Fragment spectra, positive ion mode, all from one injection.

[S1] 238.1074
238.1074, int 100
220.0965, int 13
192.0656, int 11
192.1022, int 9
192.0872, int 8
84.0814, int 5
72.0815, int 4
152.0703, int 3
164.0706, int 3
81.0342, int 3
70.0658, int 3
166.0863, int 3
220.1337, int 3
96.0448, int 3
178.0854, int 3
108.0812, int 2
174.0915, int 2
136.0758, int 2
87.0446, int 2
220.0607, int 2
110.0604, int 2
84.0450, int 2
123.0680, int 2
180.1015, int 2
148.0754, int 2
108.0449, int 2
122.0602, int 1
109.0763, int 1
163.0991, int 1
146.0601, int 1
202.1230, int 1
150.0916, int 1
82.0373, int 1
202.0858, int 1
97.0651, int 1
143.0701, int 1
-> Composition C12H16NO4+; not identified further. Confidence 0.98. Observed at 27 s.
Fragment ions: 70.0658 C4H8N+ | 72.0815 C4H10N+ | 81.0342 C5H5O+ | 84.0450 C4H6NO+ | 84.0814 C5H10N+ | 87.0446 C4H7O2+ | 96.0448 C5H6NO+ | 97.0651 C6H9O+ | 108.0449 C6H6NO+ | 108.0812 C7H10N+ | 110.0604 C6H8NO+ | 122.0602 C7H8NO+ | 123.0680 C7H9NO+• | 136.0758 C8H10NO+ | 143.0701 C7H11O3+ | 146.0601 C9H8NO+ | 148.0754 C9H10NO+ | 150.0916 C9H12NO+ | 152.0703 C8H10NO2+ | 163.0991 C10H13NO+• | 164.0706 C9H10NO2+ | 166.0863 C9H12NO2+ | 174.0915 C11H12NO+ | 180.1015 C10H14NO2+ | 192.0656 C10H10NO3+ | 192.1022 C11H14NO2+ | 202.0858 C12H12NO2+ | 220.0965 C12H14NO3+ | 238.1074 C12H16NO4+ precursor

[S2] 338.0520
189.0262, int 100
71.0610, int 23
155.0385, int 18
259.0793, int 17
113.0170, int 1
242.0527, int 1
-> famotidine, NC(N)=Nc1nc(CSCCC(N)=NS(N)(=O)=O)cs1; C8H15N7O2S3, [M+H]+. No standard was run. Likely class: Azoles. Confidence 0.95. Observed at 34 s.
Fragment ions: 71.0610 C3H7N2+ | 155.0385 C5H7N4S+ | 189.0262 C5H9N4S2+ | 259.0793 C8H15N6S2+
Possible structures for C8H15N7O2S3 [M+H]+ (probability): 0.95 famotidine, NC(N)=Nc1nc(CSCCC(N)=NS(N)(=O)=O)cs1 | 0.05 other

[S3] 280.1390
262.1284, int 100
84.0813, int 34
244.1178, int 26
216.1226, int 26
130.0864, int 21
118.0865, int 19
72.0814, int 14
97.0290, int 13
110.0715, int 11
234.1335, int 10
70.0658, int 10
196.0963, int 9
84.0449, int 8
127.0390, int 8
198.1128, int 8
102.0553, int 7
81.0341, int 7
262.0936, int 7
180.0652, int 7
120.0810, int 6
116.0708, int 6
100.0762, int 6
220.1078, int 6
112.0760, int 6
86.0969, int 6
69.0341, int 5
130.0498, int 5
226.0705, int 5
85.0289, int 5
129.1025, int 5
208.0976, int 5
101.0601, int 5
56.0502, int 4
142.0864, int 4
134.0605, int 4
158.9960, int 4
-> C11H22NO7+; most likely C11H21NO7 as [M+H]+. No structure assigned. Confidence 0.96. Observed at 22 s.
Fragment ions: 69.0341 C4H5O+ | 70.0658 C4H8N+ | 72.0814 C4H10N+ | 81.0341 C5H5O+ | 84.0449 C4H6NO+ | 84.0813 C5H10N+ | 85.0289 C4H5O2+ | 86.0969 C5H12N+ | 97.0290 C5H5O2+ | 100.0762 C5H10NO+ | 101.0601 C5H9O2+ | 102.0553 C4H8NO2+ | 112.0760 C6H10NO+ | 116.0708 C5H10NO2+ | 118.0865 C5H12NO2+ | 120.0810 C8H10N+ | 127.0390 C6H7O3+ | 130.0498 C5H8NO3+ | 130.0864 C6H12NO2+ | 180.0652 C9H10NO3+ | 196.0963 C10H14NO3+ | 198.1128 C10H16NO3+ | 208.0976 C11H14NO3+ | 216.1226 C10H18NO4+ | 234.1335 C10H20NO5+ | 244.1178 C11H18NO5+ | 262.1284 C11H20NO6+
Possible structures for C11H21NO7 [M+H]+ (probability): 0.14 CC(C)C(NCC(=O)C(O)C(O)C(O)CO)C(=O)O | 0.11 N-(1-Deoxy-1-fructosyl)valine, CC(C)C(NCC1(O)OC(CO)C(O)C1O)C(=O)O | 0.09 N-(1-deoxy-fructopyranos-1-yl)-valine betaine, CC(C)C(NCC1(O)OCC(O)C(O)C1O)C(=O)O | 0.66 other

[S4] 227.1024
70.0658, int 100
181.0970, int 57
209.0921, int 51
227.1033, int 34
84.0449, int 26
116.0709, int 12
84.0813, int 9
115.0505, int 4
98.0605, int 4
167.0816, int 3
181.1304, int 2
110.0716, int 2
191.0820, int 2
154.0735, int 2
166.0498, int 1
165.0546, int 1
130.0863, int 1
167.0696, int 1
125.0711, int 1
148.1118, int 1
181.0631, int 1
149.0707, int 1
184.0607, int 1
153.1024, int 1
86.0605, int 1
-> Composition C10H15N2O4+; not identified further. Confidence 1.00. Observed at 28 s.
Fragment ions: 70.0658 C4H8N+ | 84.0449 C4H6NO+ | 84.0813 C5H10N+ | 116.0709 C5H10NO2+ | 181.0970 C9H13N2O2+ | 209.0921 C10H13N2O3+ | 227.1033 C10H15N2O4+ precursor

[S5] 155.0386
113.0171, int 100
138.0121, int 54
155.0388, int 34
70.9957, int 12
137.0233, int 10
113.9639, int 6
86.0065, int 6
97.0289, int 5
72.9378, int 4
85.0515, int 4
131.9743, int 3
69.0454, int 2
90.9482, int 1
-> Composition C5H7N4S+; not identified further. Possibly formed in the source. Confidence 1.00. Observed at 35 s.
Fragment ions: 70.9957 C3H3S+ | 86.0065 C3H4NS+ | 113.0171 C4H5N2S+ | 138.0121 C5H4N3S+ | 155.0388 C5H7N4S+ precursor

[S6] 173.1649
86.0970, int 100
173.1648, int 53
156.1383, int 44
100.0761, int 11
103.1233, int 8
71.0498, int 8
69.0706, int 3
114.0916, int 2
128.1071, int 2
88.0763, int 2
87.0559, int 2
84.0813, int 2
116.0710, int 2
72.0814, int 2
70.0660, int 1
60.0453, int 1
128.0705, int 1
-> C9H21N2O+; most likely C9H20N2O as [M+H]+. No structure assigned. Likely class: Carboximidic acids and derivatives. Confidence 0.99. Observed at 29 s.
Fragment ions: 71.0498 C4H7O+ | 86.0970 C5H12N+ | 100.0761 C5H10NO+ | 103.1233 C5H15N2+ | 156.1383 C9H18NO+ | 173.1648 C9H21N2O+ precursor
Possible structures for C9H20N2O [M+H]+ (probability): 0.11 N-(5-aminopentyl)butanamide, CCCC(=O)NCCCCCN (in silico) | 0.05 N-(5-aminopentyl)-2-methylpropanamide, CC(C)C(=O)NCCCCCN | 0.84 other

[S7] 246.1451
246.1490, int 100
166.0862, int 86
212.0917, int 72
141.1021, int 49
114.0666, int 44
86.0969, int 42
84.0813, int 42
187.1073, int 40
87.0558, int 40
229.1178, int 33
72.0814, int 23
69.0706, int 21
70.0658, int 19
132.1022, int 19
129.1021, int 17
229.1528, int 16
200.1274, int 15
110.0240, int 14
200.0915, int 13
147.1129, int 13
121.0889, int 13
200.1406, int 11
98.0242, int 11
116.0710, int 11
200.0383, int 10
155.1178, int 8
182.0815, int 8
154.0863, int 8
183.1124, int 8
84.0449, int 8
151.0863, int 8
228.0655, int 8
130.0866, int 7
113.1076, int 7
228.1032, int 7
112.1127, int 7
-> C10H20N3O4+; most likely C10H19N3O4 as [M+H]+. No structure assigned. Confidence 0.93. Observed at 32 s.
Fragment ions: 69.0706 C5H9+ | 70.0658 C4H8N+ | 72.0814 C4H10N+ | 84.0449 C4H6NO+ | 84.0813 C5H10N+ | 86.0969 C5H12N+ | 87.0558 C3H7N2O+ | 98.0242 C4H4NO2+ | 110.0240 C5H4NO2+ | 112.1127 C7H14N+ | 113.1076 C6H13N2+ | 114.0666 C4H8N3O+ | 121.0889 C8H11N+• | 129.1021 C6H13N2O+ | 130.0866 C6H12NO2+ | 132.1022 C6H14NO2+ | 141.1021 C7H13N2O+ | 147.1129 C6H15N2O2+ | 151.0863 C8H11N2O+ | 154.0863 C8H12NO2+ | 155.1178 C8H15N2O+ | 166.0862 C9H12NO2+ | 182.0815 C9H12NO3+ | 183.1124 C9H15N2O2+ | 187.1073 C8H15N2O3+ | 200.0915 C9H14NO4+ | 200.1406 C9H18N3O2+ | 229.1178 C10H17N2O4+
Possible structures for C10H19N3O4 [M+H]+ (probability): 0.18 Asparaginyl-Isoleucine, CCC(C)C(NC(=O)C(N)CC(N)=O)C(=O)O | 0.04 Asn-Leu, CC(C)CC(NC(=O)C(N)CC(N)=O)C(=O)O | 0.78 other

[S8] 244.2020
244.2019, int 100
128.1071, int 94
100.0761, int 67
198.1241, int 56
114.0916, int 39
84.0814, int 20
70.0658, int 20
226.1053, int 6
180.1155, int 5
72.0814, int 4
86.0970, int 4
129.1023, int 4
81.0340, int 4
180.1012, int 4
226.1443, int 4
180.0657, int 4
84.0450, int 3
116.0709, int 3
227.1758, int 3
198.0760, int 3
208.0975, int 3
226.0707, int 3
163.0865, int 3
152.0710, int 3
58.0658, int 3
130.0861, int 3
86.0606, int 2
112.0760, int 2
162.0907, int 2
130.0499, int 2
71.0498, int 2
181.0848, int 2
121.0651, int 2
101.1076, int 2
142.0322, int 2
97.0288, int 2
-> Composition C12H26N3O2+; not identified further. Confidence 0.99. Observed at 29 s.
Fragment ions: 70.0658 C4H8N+ | 72.0814 C4H10N+ | 84.0814 C5H10N+ | 86.0970 C5H12N+ | 100.0761 C5H10NO+ | 114.0916 C6H12NO+ | 128.1071 C7H14NO+ | 129.1023 C6H13N2O+ | 244.2019 C12H26N3O2+ precursor

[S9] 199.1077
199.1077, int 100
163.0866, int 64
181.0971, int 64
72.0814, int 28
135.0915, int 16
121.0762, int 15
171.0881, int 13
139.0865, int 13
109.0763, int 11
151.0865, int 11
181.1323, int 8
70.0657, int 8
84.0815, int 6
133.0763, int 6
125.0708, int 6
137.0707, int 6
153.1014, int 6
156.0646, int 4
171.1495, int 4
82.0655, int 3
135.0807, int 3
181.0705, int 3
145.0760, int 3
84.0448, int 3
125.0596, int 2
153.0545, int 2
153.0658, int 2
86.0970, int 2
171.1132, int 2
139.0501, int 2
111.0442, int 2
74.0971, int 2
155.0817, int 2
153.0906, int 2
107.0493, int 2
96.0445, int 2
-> C9H15N2O3+; most likely C9H14N2O3 as [M+H]+. No structure assigned. Confidence 0.94. Observed at 28 s.
Fragment ions: 70.0657 C4H8N+ | 72.0814 C4H10N+ | 82.0655 C5H8N+ | 84.0448 C4H6NO+ | 84.0815 C5H10N+ | 109.0763 C6H9N2+ | 121.0762 C7H9N2+ | 125.0708 C6H9N2O+ | 133.0763 C8H9N2+ | 135.0915 C8H11N2+ | 137.0707 C7H9N2O+ | 139.0865 C7H11N2O+ | 145.0760 C9H9N2+ | 151.0865 C8H11N2O+ | 163.0866 C9H11N2O+ | 181.0971 C9H13N2O2+ | 199.1077 C9H15N2O3+ precursor
Possible structures for C9H14N2O3 [M+H]+ (probability): 0.26 2-Methyl-3-(2',3',4'-trihydroxybutyl)pyrazine, Cc1nccnc1CC(O)C(O)CO | 0.22 4-(6-methylpyrazin-2-yl)butane-1,2,3-triol, Cc1cncc(CC(O)C(O)CO)n1 | 0.52 other

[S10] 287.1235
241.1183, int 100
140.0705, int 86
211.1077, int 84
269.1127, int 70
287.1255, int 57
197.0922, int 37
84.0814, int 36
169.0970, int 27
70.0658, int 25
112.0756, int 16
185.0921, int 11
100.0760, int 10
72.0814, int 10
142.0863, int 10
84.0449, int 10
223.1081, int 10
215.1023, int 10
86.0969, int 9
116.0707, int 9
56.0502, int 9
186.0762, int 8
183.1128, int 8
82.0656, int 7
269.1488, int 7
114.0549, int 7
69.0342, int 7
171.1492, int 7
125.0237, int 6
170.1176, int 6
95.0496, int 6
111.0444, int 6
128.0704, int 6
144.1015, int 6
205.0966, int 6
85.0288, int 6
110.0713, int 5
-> C12H19N2O6+; most likely C12H18N2O6 as [M+H]+. No structure assigned. Confidence 0.78. Observed at 26 s.
Fragment ions: 56.0502 C3H6N+ | 69.0342 C4H5O+ | 70.0658 C4H8N+ | 72.0814 C4H10N+ | 82.0656 C5H8N+ | 84.0449 C4H6NO+ | 84.0814 C5H10N+ | 85.0288 C4H5O2+ | 86.0969 C5H12N+ | 95.0496 C6H7O+ | 100.0760 C5H10NO+ | 111.0444 C6H7O2+ | 112.0756 C6H10NO+ | 114.0549 C5H8NO2+ | 116.0707 C5H10NO2+ | 125.0237 C6H5O3+ | 128.0704 C6H10NO2+ | 140.0705 C7H10NO2+ | 142.0863 C7H12NO2+ | 144.1015 C7H14NO2+ | 169.0970 C8H13N2O2+ | 170.1176 C9H16NO2+ | 171.1492 C9H19N2O+ | 183.1128 C9H15N2O2+ | 185.0921 C8H13N2O3+ | 186.0762 C8H12NO4+ | 197.0922 C9H13N2O3+ | 205.0966 C11H13N2O2+ | 211.1077 C10H15N2O3+ | 215.1023 C9H15N2O4+ | 223.1081 C11H15N2O3+ | 241.1183 C11H17N2O4+ | 269.1127 C12H17N2O5+ | 287.1255 C12H19N2O6+ precursor

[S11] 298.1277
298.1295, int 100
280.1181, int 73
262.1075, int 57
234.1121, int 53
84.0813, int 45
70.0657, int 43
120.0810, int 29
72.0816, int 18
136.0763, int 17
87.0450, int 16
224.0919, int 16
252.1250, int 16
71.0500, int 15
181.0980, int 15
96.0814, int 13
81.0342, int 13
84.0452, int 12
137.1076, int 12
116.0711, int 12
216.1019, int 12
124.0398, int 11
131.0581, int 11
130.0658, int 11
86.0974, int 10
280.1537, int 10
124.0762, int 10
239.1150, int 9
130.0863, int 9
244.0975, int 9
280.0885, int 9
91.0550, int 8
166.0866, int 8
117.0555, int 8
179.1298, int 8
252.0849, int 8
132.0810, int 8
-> C14H20NO6+; most likely C14H19NO6 as [M+H]+. No structure assigned. Confidence 0.92. Observed at 32 s.
Fragment ions: 70.0657 C4H8N+ | 71.0500 C4H7O+ | 72.0816 C4H10N+ | 81.0342 C5H5O+ | 84.0452 C4H6NO+ | 84.0813 C5H10N+ | 86.0974 C5H12N+ | 87.0450 C4H7O2+ | 91.0550 C7H7+ | 96.0814 C6H10N+ | 116.0711 C5H10NO2+ | 117.0555 C5H9O3+ | 120.0810 C8H10N+ | 124.0398 C6H6NO2+ | 124.0762 C7H10NO+ | 130.0658 C9H8N+ | 130.0863 C6H12NO2+ | 132.0810 C9H10N+ | 136.0763 C8H10NO+ | 166.0866 C9H12NO2+ | 179.1298 C11H17NO+• | 216.1019 C13H14NO2+ | 224.0919 C11H14NO4+ | 234.1121 C13H16NO3+ | 239.1150 C12H17NO4+• | 244.0975 C14H14NO3+ | 262.1075 C14H16NO4+ | 280.1181 C14H18NO5+ | 298.1295 C14H20NO6+ precursor
Possible structures for C14H19NO6 [M+H]+ (probability): 0.15 O=C(O)C(Cc1ccccc1)NCC1(O)OCC(O)C1O | 0.13 O=C(O)C(Cc1ccccc1)NCC(=O)C(O)C(O)CO | 0.72 other

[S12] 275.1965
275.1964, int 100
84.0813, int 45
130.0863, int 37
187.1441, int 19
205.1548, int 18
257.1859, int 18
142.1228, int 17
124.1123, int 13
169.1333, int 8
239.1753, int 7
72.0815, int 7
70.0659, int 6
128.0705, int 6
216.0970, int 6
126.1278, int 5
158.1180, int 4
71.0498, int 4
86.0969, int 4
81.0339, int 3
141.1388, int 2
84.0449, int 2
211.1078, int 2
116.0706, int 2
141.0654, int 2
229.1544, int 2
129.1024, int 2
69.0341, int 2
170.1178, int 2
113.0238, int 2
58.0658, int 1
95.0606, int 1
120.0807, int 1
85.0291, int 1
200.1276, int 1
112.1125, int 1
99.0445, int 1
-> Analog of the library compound (CC(=O)NC(CCCCNC(C)CO)C(=O)O); mass difference +28.0313, +C2H4. Ion C13H27N2O4+, neutral C13H26N2O4. The scaffold is a hypothesis. Observed at 31 s.
Fragment ions: 84.0813 C5H10N+ | 86.0969 C5H12N+ | 112.1125 C7H14N+ | 124.1123 C8H14N+ | 126.1278 C8H16N+ | 129.1024 C6H13N2O+ | 130.0863 C6H12NO2+ | 141.1388 C8H17N2+ | 142.1228 C8H16NO+ | 158.1180 C8H16NO2+ | 169.1333 C9H17N2O+ | 170.1178 C9H16NO2+ | 187.1441 C9H19N2O2+ | 200.1276 C10H18NO3+ | 205.1548 C9H21N2O3+ | 229.1544 C11H21N2O3+ | 239.1753 C13H23N2O2+ | 257.1859 C13H25N2O3+ | 275.1964 C13H27N2O4+ precursor

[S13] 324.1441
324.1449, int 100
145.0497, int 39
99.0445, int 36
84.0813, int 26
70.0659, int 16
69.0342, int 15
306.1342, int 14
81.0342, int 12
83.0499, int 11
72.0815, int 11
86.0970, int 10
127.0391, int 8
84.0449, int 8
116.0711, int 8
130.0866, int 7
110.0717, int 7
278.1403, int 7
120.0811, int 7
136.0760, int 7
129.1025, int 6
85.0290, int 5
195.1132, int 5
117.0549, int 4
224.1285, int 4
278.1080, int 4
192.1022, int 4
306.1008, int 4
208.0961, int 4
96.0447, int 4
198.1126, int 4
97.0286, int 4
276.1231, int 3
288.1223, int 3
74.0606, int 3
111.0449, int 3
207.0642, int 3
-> Tentative composition C16H22NO6+. Confidence 0.53. Observed at 30 s.
Fragment ions: 69.0342 C4H5O+ | 70.0659 C4H8N+ | 72.0815 C4H10N+ | 74.0606 C3H8NO+ | 81.0342 C5H5O+ | 83.0499 C5H7O+ | 84.0449 C4H6NO+ | 84.0813 C5H10N+ | 85.0290 C4H5O2+ | 86.0970 C5H12N+ | 96.0447 C5H6NO+ | 97.0286 C5H5O2+ | 99.0445 C5H7O2+ | 111.0449 C6H7O2+ | 116.0711 C5H10NO2+ | 117.0549 C5H9O3+ | 120.0811 C8H10N+ | 127.0391 C6H7O3+ | 130.0866 C6H12NO2+ | 136.0760 C8H10NO+ | 145.0497 C6H9O4+ | 192.1022 C11H14NO2+ | 198.1126 C10H16NO3+ | 224.1285 C12H18NO3+ | 276.1231 C15H18NO4+ | 306.1342 C16H20NO5+ | 324.1449 C16H22NO6+ precursor

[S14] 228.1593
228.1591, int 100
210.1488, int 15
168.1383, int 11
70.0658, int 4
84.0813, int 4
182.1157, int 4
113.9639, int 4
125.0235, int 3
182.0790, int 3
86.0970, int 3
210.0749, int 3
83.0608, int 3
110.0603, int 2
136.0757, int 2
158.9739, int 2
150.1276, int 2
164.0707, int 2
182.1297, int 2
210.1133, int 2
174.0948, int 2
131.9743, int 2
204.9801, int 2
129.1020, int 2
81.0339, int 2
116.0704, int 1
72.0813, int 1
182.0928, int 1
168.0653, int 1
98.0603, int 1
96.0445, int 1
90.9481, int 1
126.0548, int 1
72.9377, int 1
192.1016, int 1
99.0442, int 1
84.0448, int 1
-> Composition C12H22NO3+; not identified further. Confidence 0.98. Observed at 27 s.
Fragment ions: 70.0658 C4H8N+ | 72.0813 C4H10N+ | 81.0339 C5H5O+ | 84.0448 C4H6NO+ | 84.0813 C5H10N+ | 86.0970 C5H12N+ | 96.0445 C5H6NO+ | 98.0603 C5H8NO+ | 99.0442 C5H7O2+ | 110.0603 C6H8NO+ | 116.0704 C5H10NO2+ | 125.0235 C6H5O3+ | 126.0548 C6H8NO2+ | 150.1276 C10H16N+ | 168.1383 C10H18NO+ | 210.1488 C12H20NO2+ | 228.1591 C12H22NO3+ precursor

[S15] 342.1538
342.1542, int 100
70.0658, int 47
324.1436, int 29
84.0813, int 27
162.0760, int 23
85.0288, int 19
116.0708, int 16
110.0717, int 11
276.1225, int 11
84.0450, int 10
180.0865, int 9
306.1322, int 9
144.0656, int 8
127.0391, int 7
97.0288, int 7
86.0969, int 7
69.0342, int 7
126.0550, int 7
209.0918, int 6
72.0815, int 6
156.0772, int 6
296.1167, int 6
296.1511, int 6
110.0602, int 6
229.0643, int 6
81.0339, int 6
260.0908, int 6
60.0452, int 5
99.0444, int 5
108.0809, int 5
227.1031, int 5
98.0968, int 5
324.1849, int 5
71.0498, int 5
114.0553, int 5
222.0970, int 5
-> Tentative composition C16H24NO7+. Confidence 0.57. Observed at 30 s.
Fragment ions: 60.0452 C2H6NO+ | 69.0342 C4H5O+ | 70.0658 C4H8N+ | 71.0498 C4H7O+ | 72.0815 C4H10N+ | 81.0339 C5H5O+ | 84.0450 C4H6NO+ | 84.0813 C5H10N+ | 85.0288 C4H5O2+ | 86.0969 C5H12N+ | 97.0288 C5H5O2+ | 98.0968 C6H12N+ | 99.0444 C5H7O2+ | 108.0809 C7H10N+ | 110.0602 C6H8NO+ | 114.0553 C5H8NO2+ | 116.0708 C5H10NO2+ | 126.0550 C6H8NO2+ | 127.0391 C6H7O3+ | 144.0656 C6H10NO3+ | 162.0760 C6H12NO4+ | 180.0865 C6H14NO5+ | 222.0970 C8H16NO6+ | 276.1225 C15H18NO4+ | 324.1436 C16H22NO6+ | 342.1542 C16H24NO7+ precursor
Possible structures for C16H23NO7 [M+H]+ (probability): 0.15 CC(C)(C)OC(=O)N1CCCC1C(O)=C1C(=O)OC(C)(C)OC1=O | 0.85 other

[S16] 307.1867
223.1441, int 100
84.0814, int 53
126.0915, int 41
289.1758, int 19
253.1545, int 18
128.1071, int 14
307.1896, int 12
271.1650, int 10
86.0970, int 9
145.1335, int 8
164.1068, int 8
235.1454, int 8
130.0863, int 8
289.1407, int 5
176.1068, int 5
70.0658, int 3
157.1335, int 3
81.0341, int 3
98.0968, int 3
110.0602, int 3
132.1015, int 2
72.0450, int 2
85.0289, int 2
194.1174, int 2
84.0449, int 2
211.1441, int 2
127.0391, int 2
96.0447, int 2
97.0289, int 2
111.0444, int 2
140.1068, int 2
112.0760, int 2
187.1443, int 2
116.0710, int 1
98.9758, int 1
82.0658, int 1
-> C13H27N2O6+; most likely C13H26N2O6 as [M+H]+. No structure assigned. Confidence 0.99. Observed at 21 s.
Fragment ions: 84.0814 C5H10N+ | 86.0970 C5H12N+ | 126.0915 C7H12NO+ | 128.1071 C7H14NO+ | 130.0863 C6H12NO2+ | 145.1335 C7H17N2O+ | 164.1068 C10H14NO+ | 176.1068 C11H14NO+ | 223.1441 C12H19N2O2+ | 235.1454 C13H19N2O2+ | 253.1545 C13H21N2O3+ | 271.1650 C13H23N2O4+ | 289.1758 C13H25N2O5+ | 307.1896 C13H27N2O6+ precursor
Possible structures for C13H26N2O6 [M+H]+ (probability): 0.18 CC(=O)NCCCCCNCC(=O)C(O)C(O)C(O)CO (in silico) | 0.03 CC(=O)NCCCCCNCC1(O)OC(CO)C(O)C1O (in silico) | 0.79 other

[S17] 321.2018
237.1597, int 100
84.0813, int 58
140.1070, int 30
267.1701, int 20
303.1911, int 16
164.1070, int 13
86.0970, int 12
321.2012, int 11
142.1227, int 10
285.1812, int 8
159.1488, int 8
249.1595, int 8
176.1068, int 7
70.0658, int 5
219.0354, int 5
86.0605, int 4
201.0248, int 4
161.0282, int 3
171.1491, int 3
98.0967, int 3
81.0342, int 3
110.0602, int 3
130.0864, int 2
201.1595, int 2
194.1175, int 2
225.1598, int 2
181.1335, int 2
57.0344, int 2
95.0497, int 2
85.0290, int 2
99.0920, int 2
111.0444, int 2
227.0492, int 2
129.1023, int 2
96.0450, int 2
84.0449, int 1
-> C14H29N2O6+; most likely C14H28N2O6 as [M+H]+. No structure assigned. Confidence 0.96. Observed at 23 s.
Fragment ions: 70.0658 C4H8N+ | 84.0813 C5H10N+ | 86.0970 C5H12N+ | 140.1070 C8H14NO+ | 142.1227 C8H16NO+ | 159.1488 C8H19N2O+ | 164.1070 C10H14NO+ | 176.1068 C11H14NO+ | 237.1597 C13H21N2O2+ | 249.1595 C14H21N2O2+ | 267.1701 C14H23N2O3+ | 285.1812 C14H25N2O4+ | 303.1911 C14H27N2O5+ | 321.2012 C14H29N2O6+ precursor
Possible structures for C14H28N2O6 [M+H]+ (probability): 0.20 CCC(=O)NCCCCCNCC(=O)C(O)C(O)C(O)CO (in silico) | 0.80 other

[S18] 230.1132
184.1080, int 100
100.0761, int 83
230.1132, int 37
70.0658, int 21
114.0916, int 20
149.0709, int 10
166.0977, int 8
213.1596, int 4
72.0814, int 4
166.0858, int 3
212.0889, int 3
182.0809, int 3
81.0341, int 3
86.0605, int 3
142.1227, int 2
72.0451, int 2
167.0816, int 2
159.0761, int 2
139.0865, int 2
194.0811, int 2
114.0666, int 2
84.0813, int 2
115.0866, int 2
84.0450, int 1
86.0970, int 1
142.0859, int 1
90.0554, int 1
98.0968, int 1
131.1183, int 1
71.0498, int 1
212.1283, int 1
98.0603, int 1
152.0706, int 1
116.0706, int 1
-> Composition C9H16N3O4+; not identified further. Confidence 0.96. Observed at 22 s.
Fragment ions: 70.0658 C4H8N+ | 100.0761 C5H10NO+ | 114.0916 C6H12NO+ | 149.0709 C8H9N2O+ | 166.0977 C8H12N3O+ | 184.1080 C8H14N3O2+ | 230.1132 C9H16N3O4+ precursor

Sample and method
Source: Homo sapiens
Acquired on: Q Exactive
Run details: material: feces; time: visit T1; extract: methanol-water (1:1); clinical group: rheumatoid arthritis; treatment: anti-inflammatory diet; method: C18 reverse phase, ESI positive, Q Exactive
Study: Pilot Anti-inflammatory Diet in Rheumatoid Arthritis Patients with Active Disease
Keywords: rheumatoid arthritis, diet
